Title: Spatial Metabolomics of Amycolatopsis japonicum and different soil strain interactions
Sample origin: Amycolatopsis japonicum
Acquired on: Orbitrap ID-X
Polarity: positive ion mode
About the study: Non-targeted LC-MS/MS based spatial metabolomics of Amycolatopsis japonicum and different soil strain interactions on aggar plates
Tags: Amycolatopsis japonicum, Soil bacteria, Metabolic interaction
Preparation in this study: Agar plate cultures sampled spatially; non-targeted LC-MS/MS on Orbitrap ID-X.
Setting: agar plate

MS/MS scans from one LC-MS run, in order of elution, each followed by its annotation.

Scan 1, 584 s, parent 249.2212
55.0541:20[C4H7+] 57.0696:22[C4H9+] 67.0539:71[C5H7+] 69.0696:16[C5H9+] 79.0538:20[C6H7+] 81.0695:94[C6H9+] 83.0495:5[C5H7O+] 85.0646:7[C5H9O+] 91.0539:26[C7H7+] 93.0696:31[C7H9+] 95.0852:100[C7H11+] 97.0648:10[C6H9O+] 105.0695:22[C8H9+] 107.0852:22[C8H11+] 109.1009:41[C8H13+] 119.0855:23[C9H11+] 121.1008:20[C9H13+] 123.1164:16[C9H15+] 133.1009:21[C10H13+] 135.1167:13[C10H15+] 147.1168:17[C11H15+] 149.1321:13[C11H17+] 151.1475:7[C11H19+ (loss of C6H10O)] 161.1324:13[C12H17+ (loss of C5H12O)] 163.1485:6[C12H19+ (loss of C5H10O)] 175.1476:8[C13H19+ (loss of C4H10O)] 231.2103:11[C17H27+ (loss of H2O)] 249.2216:13[C17H29O+ precursor]
Annotation?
Composition C17H29O+; not identified further.

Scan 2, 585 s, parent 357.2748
69.0695:3 81.0696:5[C6H9+] 83.0601:16[C4H7N2+] 84.0441:38[C4H6NO+] 95.0853:4[C7H11+] 97.1009:3[C7H13+] 101.0707:6[C4H9N2O+] 129.0656:33[C5H9N2O2+] 130.0496:100[C5H8NO3+] 147.0763:24[C5H11N2O3+] 228.2326:7[C14H30NO+]
Best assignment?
Neutral formula C19H36N2O4 ([M+H]+); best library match Gln-C14:0, SMILES CCCCCCCCCCCCCC(=O)NC(CCC(N)=O)C(=O)O. The spectrum does not place double bonds or branches.

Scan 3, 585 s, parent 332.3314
91.0538:100[C7H7+] 240.2684:32[C16H34N+ (loss of C7H8)] 332.3308:35[C23H42N+ precursor]
What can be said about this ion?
Composition C23H42N+; not identified further.

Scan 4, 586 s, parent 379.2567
81.0700:3 95.0852:4 98.9841:5 109.1009:4 123.0527:9[C4H8N2NaO+] 124.0368:5[C4H7NNaO2+] 124.9700:3 151.0478:57[C5H8N2NaO2+] 152.0316:43[C5H7NNaO3+] 155.0105:9 169.0586:41[C5H10N2NaO3+] 216.9278:3 268.9039:3 307.2328:3 320.1558:4 362.2312:5 379.2574:100[C19H36N2NaO4+ precursor]
Which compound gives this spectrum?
C19H36N2O4, [M+Na]+: Gln-C14:0 or an isomer (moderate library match). CCCCCCCCCCCCCC(=O)NC(CCC(N)=O)C(=O)O Branching and double-bond position are not determined by this spectrum.

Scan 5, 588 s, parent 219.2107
55.0541:41[C4H7+] 56.9314:3 57.0697:13[C4H9+] 67.0540:56[C5H7+] 69.0696:26[C5H9+] 79.0540:68[C6H7+] 81.0696:84[C6H9+] 83.0852:11[C6H11+] 91.0541:12[C7H7+] 93.0696:100[C7H9+] 95.0492:7 95.0853:68[C7H11+] 97.1011:5[C7H13+] 105.0695:6[C8H9+] 107.0853:78[C8H11+] 109.1009:26[C8H13+] 121.1010:64[C9H13+ (loss of C7H14)] 123.1163:11[C9H15+ (loss of C7H12)] 135.1167:48[C10H15+ (loss of C6H12)] 137.1325:8[C10H17+ (loss of C6H10)] 149.1324:37[C11H17+ (loss of C5H10)] 163.1482:14[C12H19+ (loss of C4H8)] 219.2110:17[C16H27+ precursor]
Annotation?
Composition C16H27+; not identified further.

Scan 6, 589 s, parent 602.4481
85.1009:9[C6H13+] 87.0439:7[C4H7O2+] 89.0595:100[C4H9O2+] 117.0909:6[C6H13O2+] 133.0859:48[C6H13O3+] 171.1748:3[C11H23O+] 177.1126:13[C8H17O4+] 215.2002:5[C13H27O2+] 221.1394:4 259.2282:4 415.2539:2[C18H39O10+] 459.2808:6 585.4219:4[C29H61O11+ (loss of NH3)] 602.4499:3[C29H64NO11+ precursor]
What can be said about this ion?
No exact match. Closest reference: Polidocanol, CCCCCCCCCCCCOCCOCCOCCOCCOCCOCCOCCOCCOCCO ([M+NH4]+ 600.4681), shifted by +1.9793 (+O -CH2). Ion C29H64NO11+, neutral C29H60O11. Treat the relationship as a lead only.

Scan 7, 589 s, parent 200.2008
55.0540:9[C4H7+] 55.9342:24 57.0697:64[C4H9+] 59.9300:3 69.0697:4[C5H9+] 71.0852:9[C5H11+] 72.0443:7[C3H6NO+] 72.9371:3 74.0598:17[C3H8NO+] 74.0961:5[C4H12N+] 76.9327:36 81.0697:4[C6H9+] 83.0855:3[C6H11+] 86.0595:3[C4H8NO+] 88.0753:61[C4H10NO+] 94.9432:15 95.0852:5[C7H11+] 96.9609:7 100.9568:3 102.0911:34[C5H12NO+ (loss of C7H14)] 116.1068:14[C6H14NO+ (loss of C6H12)] 117.9593:60 128.9507:6 130.1221:5[C7H16NO+ (loss of C5H10)] 135.9462:3 135.9697:4 182.1869:3 200.2009:100[C12H26NO+ precursor]
Identity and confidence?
Ion C12H26NO+, likely [M+H]+ of C12H25NO; structure open.
Possible structures for C12H25NO [M+H]+ (probability): Dodecanamide, CCCCCCCCCCCC(N)=O: 0.21; not listed: 0.79

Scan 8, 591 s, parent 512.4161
87.0439:4 89.0594:100[C4H9O2+] 119.0856:2 133.0858:60[C6H13O3+] 151.0972:2 177.1123:11[C8H17O4+] 195.1230:3 221.1392:3 239.1492:7[C10H23O6+] 283.1758:16 299.2572:2 311.0084:2 327.2020:44[C14H31O8+] 425.0770:4 471.0840:3
Identity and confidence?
Ion C26H58NO8+, likely [M+NH4]+ of C26H54O8; structure open.
Possible structures for C26H54O8 [M+NH4]+ (probability): Dodecylheptaglycol, CCCCCCCCCCCCOCCOCCOCCOCCOCCOCCOCCO: 0.30; CCCCCCCCCCC(C)OCCOCCOCCOCCOCCOCCOCCO (in silico): 0.05; not listed: 0.65

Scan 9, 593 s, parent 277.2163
67.0539:44[C5H7+] 69.0698:6[C5H9+] 79.0540:32[C6H7+] 81.0696:48[C6H9+] 83.0855:13[C6H11+] 91.0541:13[C7H7+] 93.0696:64[C7H9+] 95.0853:43[C7H11+] 105.0697:13[C8H9+] 107.0853:42[C8H11+] 109.1012:11[C8H13+] 119.0851:7[C9H11+] 121.1010:100[C9H13+] 133.1015:15[C10H13+] 135.1166:67[C10H15+] 136.0748:6 145.1003:7[C11H13+] 147.1175:7[C11H15+] 149.1321:20[C11H17+] 153.9371:5 253.9125:6 277.2163:16[C18H29O2+ precursor]
Identity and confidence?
Composition C18H29O2+; not identified further. Likely class: Fatty Acyls.

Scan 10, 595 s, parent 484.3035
68.0613:3 69.0695:9[C5H9+] 71.0849:3 72.8921:3 75.0440:7[C3H7O2+] 78.8717:3 83.0852:8[C6H11+] 85.1012:5[C6H13+] 89.0594:34[C4H9O2+] 97.1012:7[C7H13+] 98.9839:20[H4O4P+] 111.1170:4 133.0856:17[C6H13O3+] 155.0102:100[C3H8O5P+] 173.0211:5[C3H10O6P+] 198.0529:5[C5H13NO5P+] 239.1496:4 283.1752:14 343.2845:90[C20H39O4+] 423.2520:13
Annotation?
Composition C22H47NO8P+; not identified further. Likely class: Glycerophospholipids.

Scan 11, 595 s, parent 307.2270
67.0538:7[C5H7+] 69.0697:5[C5H9+] 79.0539:6[C6H7+] 81.0696:22[C6H9+] 85.0646:8[C5H9O+] 90.9763:9 93.0700:5[C7H9+] 95.0851:7[C7H11+] 107.0854:8[C8H11+] 109.0646:31[C7H9O+] 109.1005:5[C8H13+] 113.8689:6 119.0852:6[C9H11+] 121.1008:5[C9H13+] 123.0804:10[C8H11O+] 123.8810:4 135.0802:6[C9H11O+] 145.1006:5[C11H13+] 149.0969:5 163.1109:9[C11H15O+] 181.1579:6[C12H21O+] 193.1586:100[C13H21O+] 223.1307:4 307.2269:21[C19H31O3+ precursor]
Identity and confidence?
Composition C19H31O3+; not identified further.

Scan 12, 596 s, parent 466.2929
67.0539:4[C5H7+] 69.0696:6[C5H9+] 81.0695:8[C6H9+] 83.0852:6[C6H11+] 89.0592:14[C4H9O2+] 95.0851:9[C7H11+] 97.1010:4[C7H13+] 109.1007:5[C8H13+] 121.1006:3 123.1161:3 133.0853:9[C6H13O3+] 155.0096:8[C3H8O5P+] 197.1915:3 211.2053:16[C14H27O+] 239.1485:18 251.2371:5[C17H31O+] 294.2783:8[C19H36NO+] 325.2735:100[C20H37O3+] 325.3178:4 327.0338:2 366.8753:3
Annotation?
Level 3: LPE 17:1 | C22H44NO7P | [M+H]+.
